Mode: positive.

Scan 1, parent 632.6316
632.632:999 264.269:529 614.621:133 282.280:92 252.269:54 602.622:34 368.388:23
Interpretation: The ion is C42H82NO2+. Likely class: Sphingolipids. Estimated probability 1.00. RT = 8.9 min.
Annotated peaks: 252.269 C17H34N+; 264.269 C18H34N+; 282.280 C18H36NO+; 368.388 C24H50NO+; 602.622 C41H80NO+; 614.621 C42H80NO+; 632.632 precursor

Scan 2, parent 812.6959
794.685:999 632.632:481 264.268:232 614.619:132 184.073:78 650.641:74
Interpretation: Ion C48H94NO8+, likely [M+H]+ of C48H93NO8; structure open. Likely class: Sphingolipids. Estimated probability 1.00. RT = 8.5 min.
Annotated peaks: 264.268 C18H34N+; 614.619 C42H80NO+; 632.632 C42H82NO2+; 650.641 C42H84NO3+; 794.685 C48H92NO7+

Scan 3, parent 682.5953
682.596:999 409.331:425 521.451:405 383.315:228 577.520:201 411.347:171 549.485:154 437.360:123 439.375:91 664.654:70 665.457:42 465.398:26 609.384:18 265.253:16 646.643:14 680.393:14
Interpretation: Level 3: TG 38:1 | C41H76O6 | [M+NH4]+. RT = 8.9 min.
Annotated peaks: 383.315 C23H43O4+; 409.331 C25H45O4+; 411.347 C25H47O4+; 437.360 C27H49O4+; 439.375 C27H51O4+; 549.485 C35H65O4+; 577.520 C37H69O4+; 682.596 precursor

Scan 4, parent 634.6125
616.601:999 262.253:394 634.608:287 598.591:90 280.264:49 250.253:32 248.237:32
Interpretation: Ion C41H80NO3+, likely [M+H]+ of C41H79NO3; structure open. Estimated probability 0.99. RT = 8.5 min.
Annotated peaks: 262.253 C18H32N+; 280.264 C18H34NO+; 598.591 C41H76NO+; 616.601 C41H78NO2+; 634.608 precursor

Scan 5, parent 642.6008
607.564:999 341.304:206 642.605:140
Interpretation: Fragments are those of a diacylglycerol. Mass fits DG 18:0_18:0, C39H76O5, as [M+NH4]+. The spectrum gives chain length, not branching or attachment site. RT = 8.9 min.
Annotated peaks: 341.304 C21H41O3+; 607.564 C39H75O4+; 642.605 precursor

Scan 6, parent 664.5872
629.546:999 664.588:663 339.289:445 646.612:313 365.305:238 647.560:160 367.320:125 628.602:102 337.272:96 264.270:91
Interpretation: DG 38:3, C41H74O5, [M+NH4]+; diacylglycerol by its class-specific fragments. RT = 8.3 min.
Annotated peaks: 264.270 C18H34N+; 337.272 C21H37O3+; 339.289 C21H39O3+; 365.305 C23H41O3+; 367.320 C23H43O3+; 629.546 C41H73O4+; 647.560 C41H75O5+; 664.588 precursor

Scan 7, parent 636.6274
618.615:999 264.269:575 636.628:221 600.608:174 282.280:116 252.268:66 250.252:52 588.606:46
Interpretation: Level 3: Cer 18:1;O2/23:0 | C41H81NO3 | [M+H]+. RT = 8.7 min.
Annotated peaks: 250.252 C17H32N+; 252.268 C17H34N+; 264.269 C18H34N+; 282.280 C18H36NO+; 588.606 C40H78NO+; 600.608 C41H78NO+; 618.615 C41H80NO2+; 636.628 precursor

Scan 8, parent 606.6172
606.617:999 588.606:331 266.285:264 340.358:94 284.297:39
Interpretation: The ion is C40H80NO2+. Likely class: Sphingolipids. Estimated probability 1.00. RT = 8.6 min.
Annotated peaks: 266.285 C18H36N+; 340.358 C22H46NO+; 588.606 C40H78NO+; 606.617 precursor
Structure candidates for C40H79NO2 [M+H]+, most likely first: N-[(E,2S,3R)-3-hydroxyoctadec-4-en-2-yl]docosanamide, CCCCCCCCCCCCCC=CC(O)C(C)NC(=O)CCCCCCCCCCCCCCCCCCCCC (0.43); CCCCCCCCCCCCCC=CC(O)CCNC(=O)CCCCCCCCCCCCCCCCCCCCC (in silico) (0.03); CCCCCCCCCCCCCC=CCC(CO)NC(=O)CCCCCCCCCCCCCCCCCCCCC (in silico) (0.03); none of these (0.51)

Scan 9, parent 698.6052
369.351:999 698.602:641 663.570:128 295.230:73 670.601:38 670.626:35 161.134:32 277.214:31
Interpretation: Ion C45H80NO4+, likely [M+NH4]+ of C45H76O4; structure open. Likely class: Steroids and steroid derivatives. Estimated probability 0.98. RT = 8.6 min.
Annotated peaks: 369.351 C27H45+; 663.570 C45H75O3+; 698.602 precursor

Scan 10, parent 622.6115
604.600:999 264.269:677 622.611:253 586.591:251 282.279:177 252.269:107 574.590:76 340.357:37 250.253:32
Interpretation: ceramide; Cer 18:1;O2/22:0; C40H79NO3; [M+H]+. RT = 8.5 min.
Annotated peaks: 252.269 C17H34N+; 264.269 C18H34N+; 282.279 C18H36NO+; 574.590 C39H76NO+; 586.591 C40H76NO+; 604.600 C40H78NO2+; 622.611 precursor

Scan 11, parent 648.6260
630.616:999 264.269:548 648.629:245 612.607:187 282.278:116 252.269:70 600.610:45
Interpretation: Fragments are those of a ceramide. Mass fits Cer 18:1;O2/24:1, C42H81NO3, as [M+H]+. RT = 8.5 min.
Annotated peaks: 252.269 C17H34N+; 264.269 C18H34N+; 282.278 C18H36NO+; 600.610 C41H78NO+; 612.607 C42H78NO+; 630.616 C42H80NO2+; 648.629 precursor

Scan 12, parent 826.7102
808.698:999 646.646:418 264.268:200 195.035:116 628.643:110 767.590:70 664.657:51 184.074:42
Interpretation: Ion C49H96NO8+, likely [M+H]+ of C49H95NO8; structure open. Estimated probability 0.99. RT = 8.7 min.
Annotated peaks: 264.268 C18H34N+; 628.643 C43H82NO+; 646.646 C43H84NO2+; 664.657 C43H86NO3+; 808.698 C49H94NO7+

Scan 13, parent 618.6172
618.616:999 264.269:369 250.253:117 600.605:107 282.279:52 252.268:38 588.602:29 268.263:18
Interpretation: The ion is C41H80NO2+. Likely class: Sphingolipids. Estimated probability 1.00. RT = 8.8 min.
Annotated peaks: 250.253 C17H32N+; 252.268 C17H34N+; 264.269 C18H34N+; 268.263 C17H34NO+; 282.279 C18H36NO+; 600.605 C41H78NO+; 618.616 precursor

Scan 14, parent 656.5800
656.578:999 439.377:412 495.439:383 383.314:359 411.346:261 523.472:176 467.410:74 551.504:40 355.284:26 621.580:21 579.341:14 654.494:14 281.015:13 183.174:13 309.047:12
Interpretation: Lipid: TG 36:0 (C39H74O6, [M+NH4]+). Only the total of carbons and double bonds is known. RT = 8.8 min.
Annotated peaks: 355.284 C21H39O4+; 383.314 C23H43O4+; 411.346 C25H47O4+; 439.377 C27H51O4+; 467.410 C29H55O4+; 495.439 C31H59O4+; 523.472 C33H63O4+; 551.504 C35H67O4+; 656.578 precursor

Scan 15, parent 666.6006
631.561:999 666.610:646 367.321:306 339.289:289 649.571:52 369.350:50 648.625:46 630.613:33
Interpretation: Level 3: DG 18:1_20:1 | C41H76O5 | [M+NH4]+. RT = 8.6 min.
Annotated peaks: 339.289 C21H39O3+; 367.321 C23H43O3+; 631.561 C41H75O4+; 666.610 precursor

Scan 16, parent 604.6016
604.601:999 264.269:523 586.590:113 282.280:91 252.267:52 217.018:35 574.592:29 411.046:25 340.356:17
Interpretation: The ion is C40H78NO2+. Likely class: Sphingolipids. Estimated probability 1.00. RT = 8.5 min.
Annotated peaks: 252.267 C17H34N+; 264.269 C18H34N+; 282.280 C18H36NO+; 574.592 C39H76NO+; 586.590 C40H76NO+; 604.601 precursor

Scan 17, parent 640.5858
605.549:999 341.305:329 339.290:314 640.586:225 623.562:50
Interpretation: DG 18:0_18:1, C39H74O5, [M+NH4]+; diacylglycerol by its class-specific fragments. RT = 8.5 min.
Annotated peaks: 339.290 C21H39O3+; 341.305 C21H41O3+; 605.549 C39H73O4+; 623.562 C39H75O5+; 640.586 precursor

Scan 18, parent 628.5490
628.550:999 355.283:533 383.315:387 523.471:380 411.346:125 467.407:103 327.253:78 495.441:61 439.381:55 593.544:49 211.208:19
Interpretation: Lipid: TG 34:0 (C37H70O6, [M+NH4]+). RT = 8.4 min.
Annotated peaks: 327.253 C19H35O4+; 355.283 C21H39O4+; 383.315 C23H43O4+; 411.346 C25H47O4+; 439.381 C27H51O4+; 467.407 C29H55O4+; 495.441 C31H59O4+; 523.471 C33H63O4+; 628.550 precursor

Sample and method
Organism or sample type: Homo sapiens
Clinical group: bipolar disorder (type I)
Method: positive mode QTOF
Material: fasted plasma
Title: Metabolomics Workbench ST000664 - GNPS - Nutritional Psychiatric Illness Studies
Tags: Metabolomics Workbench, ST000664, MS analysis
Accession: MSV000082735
